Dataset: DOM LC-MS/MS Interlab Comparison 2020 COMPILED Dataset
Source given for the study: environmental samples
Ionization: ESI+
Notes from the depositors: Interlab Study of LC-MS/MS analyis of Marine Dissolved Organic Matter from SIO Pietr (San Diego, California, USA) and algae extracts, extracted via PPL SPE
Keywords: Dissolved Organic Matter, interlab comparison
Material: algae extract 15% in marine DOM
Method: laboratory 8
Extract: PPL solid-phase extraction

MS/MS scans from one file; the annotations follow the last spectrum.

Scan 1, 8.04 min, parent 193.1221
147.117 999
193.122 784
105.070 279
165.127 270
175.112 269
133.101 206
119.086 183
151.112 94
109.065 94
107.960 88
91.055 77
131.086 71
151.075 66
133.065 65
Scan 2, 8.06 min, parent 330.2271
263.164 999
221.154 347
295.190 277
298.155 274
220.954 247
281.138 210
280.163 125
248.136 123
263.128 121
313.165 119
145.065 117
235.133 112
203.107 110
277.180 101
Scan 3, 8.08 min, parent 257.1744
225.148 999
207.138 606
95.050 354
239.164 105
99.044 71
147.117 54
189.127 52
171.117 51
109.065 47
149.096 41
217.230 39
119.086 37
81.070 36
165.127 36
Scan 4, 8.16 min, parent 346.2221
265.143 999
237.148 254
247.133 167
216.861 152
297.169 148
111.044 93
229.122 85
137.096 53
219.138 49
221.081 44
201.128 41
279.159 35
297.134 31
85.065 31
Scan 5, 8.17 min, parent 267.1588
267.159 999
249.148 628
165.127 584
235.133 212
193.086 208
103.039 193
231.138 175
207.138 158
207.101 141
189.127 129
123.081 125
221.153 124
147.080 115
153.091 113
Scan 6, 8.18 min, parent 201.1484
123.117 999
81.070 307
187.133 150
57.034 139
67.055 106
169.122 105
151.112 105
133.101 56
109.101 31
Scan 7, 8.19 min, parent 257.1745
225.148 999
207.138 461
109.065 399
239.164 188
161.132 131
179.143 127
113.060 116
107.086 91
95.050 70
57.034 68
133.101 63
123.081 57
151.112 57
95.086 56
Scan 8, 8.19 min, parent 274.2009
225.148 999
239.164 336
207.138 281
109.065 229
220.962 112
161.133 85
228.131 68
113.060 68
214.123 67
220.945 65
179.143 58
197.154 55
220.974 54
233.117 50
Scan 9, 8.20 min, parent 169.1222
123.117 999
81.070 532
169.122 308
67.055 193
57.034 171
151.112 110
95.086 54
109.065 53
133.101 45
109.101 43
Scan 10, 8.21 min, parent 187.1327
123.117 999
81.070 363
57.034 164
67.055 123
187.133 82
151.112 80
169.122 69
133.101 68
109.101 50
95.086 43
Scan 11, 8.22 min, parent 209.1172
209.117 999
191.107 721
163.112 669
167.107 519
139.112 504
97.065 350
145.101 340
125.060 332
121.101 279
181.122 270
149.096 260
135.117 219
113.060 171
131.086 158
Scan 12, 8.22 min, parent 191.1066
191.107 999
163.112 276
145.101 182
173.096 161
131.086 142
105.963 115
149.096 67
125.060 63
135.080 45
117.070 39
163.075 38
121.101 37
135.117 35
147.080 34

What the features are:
1 (193.1221): The ion is C12H17O2+. Possibly formed in the source.
Assigned peaks: 91.055 C7H7+ | 105.070 C8H9+ loss of C4H8O2 | 109.065 C7H9O+ loss of C5H8O | 119.086 C9H11+ loss of C3H6O2 | 131.086 C10H11+ loss of C2H6O2 | 133.065 C9H9O+ loss of C3H8O | 133.101 C10H13+ loss of C2H4O2 | 147.117 C11H15+ loss of CH2O2 | 151.075 C9H11O2+ loss of C3H6 | 151.112 C10H15O+ loss of C2H2O | 165.127 C11H17O+ loss of CO | 175.112 C12H15O+ loss of H2O | 193.122 precursor
2 (330.2271): C17H32NO5+; most likely C17H28O5 as [M+NH4]+. No structure assigned.
Assigned peaks: 145.065 C10H9O+ | 221.154 C14H21O2+ | 235.133 C14H19O3+ loss of C3H13NO2 | 263.164 C16H23O3+ loss of CH9NO2 | 277.180 C17H25O3+ loss of 2 H2O + NH3 | 295.190 C17H27O4+ loss of H2O + NH3
3 (257.1744): C14H25O4+; most likely C14H24O4 as [M+H]+. No structure assigned.
Assigned peaks: 95.050 C6H7O+ | 99.044 C5H7O2+ | 109.065 C7H9O+ | 147.117 C11H15+ | 171.117 C13H15+ loss of CH10O4 | 189.127 C13H17O+ loss of CH8O3 | 207.138 C13H19O2+ loss of CH6O2 | 225.148 C13H21O3+ loss of CH4O | 239.164 C14H23O3+ loss of H2O
4 (346.2221): C17H32NO6+; most likely C17H28O6 as [M+NH4]+. No structure assigned.
Assigned peaks: 111.044 C6H7O2+ | 137.096 C9H13O+ | 201.128 C14H17O+ | 219.138 C14H19O2+ | 229.122 C15H17O2+ | 237.148 C14H21O3+ | 247.133 C15H19O3+ loss of C2H13NO3 | 265.143 C15H21O4+ loss of C2H11NO2 | 297.169 C16H25O5+ loss of CH7NO
5 (267.1588): The ion is C15H23O4+.
Assigned peaks: 103.039 C4H7O3+ | 123.081 C8H11O+ | 147.080 C10H11O+ | 153.091 C9H13O2+ | 165.127 C11H17O+ | 189.127 C13H17O+ loss of C2H6O3 | 193.086 C11H13O3+ loss of C4H10O | 207.101 C12H15O3+ loss of C3H8O | 207.138 C13H19O2+ loss of C2H4O2 | 221.153 C14H21O2+ loss of CH2O2 | 231.138 C15H19O2+ loss of 2 H2O | 235.133 C14H19O3+ loss of CH4O | 249.148 C15H21O3+ loss of H2O | 267.159 precursor
6 (201.1484): C11H21O3+; most likely C11H20O3 as [M+H]+. No structure assigned.
Assigned peaks: 57.034 C3H5O+ | 67.055 C5H7+ | 81.070 C6H9+ | 123.117 C9H15+ loss of C2H6O3 | 133.101 C10H13+ loss of CH8O3 | 151.112 C10H15O+ loss of CH6O2 | 169.122 C10H17O2+ loss of CH4O | 187.133 C10H19O3+ loss of CH2
7 (257.1745): The ion is C14H25O4+.
Assigned peaks: 57.034 C3H5O+ | 95.050 C6H7O+ | 95.086 C7H11+ | 107.086 C8H11+ | 109.065 C7H9O+ | 113.060 C6H9O2+ | 123.081 C8H11O+ | 133.101 C10H13+ | 151.112 C10H15O+ | 161.132 C12H17+ loss of C2H8O4 | 179.143 C12H19O+ loss of C2H6O3 | 207.138 C13H19O2+ loss of CH6O2 | 225.148 C13H21O3+ loss of CH4O | 239.164 C14H23O3+ loss of H2O
8 (274.2009): C14H28NO4+; most likely C14H24O4 as [M+NH4]+. No structure assigned.
Assigned peaks: 109.065 C7H9O+ | 113.060 C6H9O2+ | 161.133 C12H17+ | 179.143 C12H19O+ loss of C2H9NO3 | 197.154 C12H21O2+ loss of C2H7NO2 | 207.138 C13H19O2+ loss of CH9NO2 | 225.148 C13H21O3+ loss of CH7NO | 239.164 C14H23O3+ loss of H2O + NH3
9 (169.1222): C10H17O2+; most likely C10H16O2 as [M+H]+. No structure assigned.
Ranked candidates for C10H16O2 [M+H]+: Chrysanthemic acid, CC(C)=CC1C(C(=O)O)C1(C)C: 10% | CC1COC(=O)C2C(C)CCC12: 7% | not listed: 83%
Assigned peaks: 57.034 C3H5O+ | 67.055 C5H7+ | 81.070 C6H9+ loss of C4H8O2 | 95.086 C7H11+ loss of C3H6O2 | 109.065 C7H9O+ loss of C3H8O | 109.101 C8H13+ loss of C2H4O2 | 123.117 C9H15+ loss of CH2O2 | 133.101 C10H13+ loss of 2 H2O | 151.112 C10H15O+ loss of H2O | 169.122 precursor
10 (187.1327): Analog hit: 3-hydroxy-8-undecenoic acid | CCC=CCCCCC(O)CC(=O)O | [M+H]+ | delta -14.0157 | -CH2. 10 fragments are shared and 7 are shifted. Ion C10H19O3+, neutral C10H18O3. Most simply one CH2 fewer (demethylated form or lower homolog), position undetermined. The formula is firmer than the structure. May be an in-source fragment of 6.
Assigned peaks: 57.034 C3H5O+ | 67.055 C5H7+ | 81.070 C6H9+ | 95.086 C7H11+ loss of C3H8O3 | 109.101 C8H13+ loss of C2H6O3 | 123.117 C9H15+ loss of CH2O2 + H2O | 133.101 C10H13+ loss of 3 H2O | 151.112 C10H15O+ loss of 2 H2O | 169.122 C10H17O2+ loss of H2O | 187.133 precursor
11 (209.1172): The ion is C12H17O3+.
Assigned peaks: 97.065 C6H9O+ | 113.060 C6H9O2+ loss of C6H8O | 121.101 C9H13+ loss of C3H4O3 | 125.060 C7H9O2+ loss of C5H8O | 131.086 C10H11+ loss of C2H6O3 | 135.117 C10H15+ loss of C2H2O3 | 139.112 C9H15O+ loss of C3H2O2 | 145.101 C11H13+ loss of CH2O2 + H2O | 149.096 C10H13O+ loss of C2H4O2 | 163.112 C11H15O+ loss of CH2O2 | 167.107 C10H15O2+ loss of C2H2O | 181.122 C11H17O2+ loss of CO | 191.107 C12H15O2+ loss of H2O | 209.117 precursor
12 (191.1066): The ion is C12H15O2+.
Assigned peaks: 117.070 C9H9+ loss of C3H6O2 | 121.101 C9H13+ loss of C3H2O2 | 125.060 C7H9O2+ loss of C5H6 | 131.086 C10H11+ loss of C2H4O2 | 135.080 C9H11O+ loss of C3H4O | 135.117 C10H15+ loss of C2O2 | 145.101 C11H13+ loss of CH2O2 | 147.080 C10H11O+ loss of C2H4O | 149.096 C10H13O+ loss of C2H2O | 163.075 C10H11O2+ loss of C2H4 | 163.112 C11H15O+ loss of CO | 173.096 C12H13O+ loss of H2O | 191.107 precursor
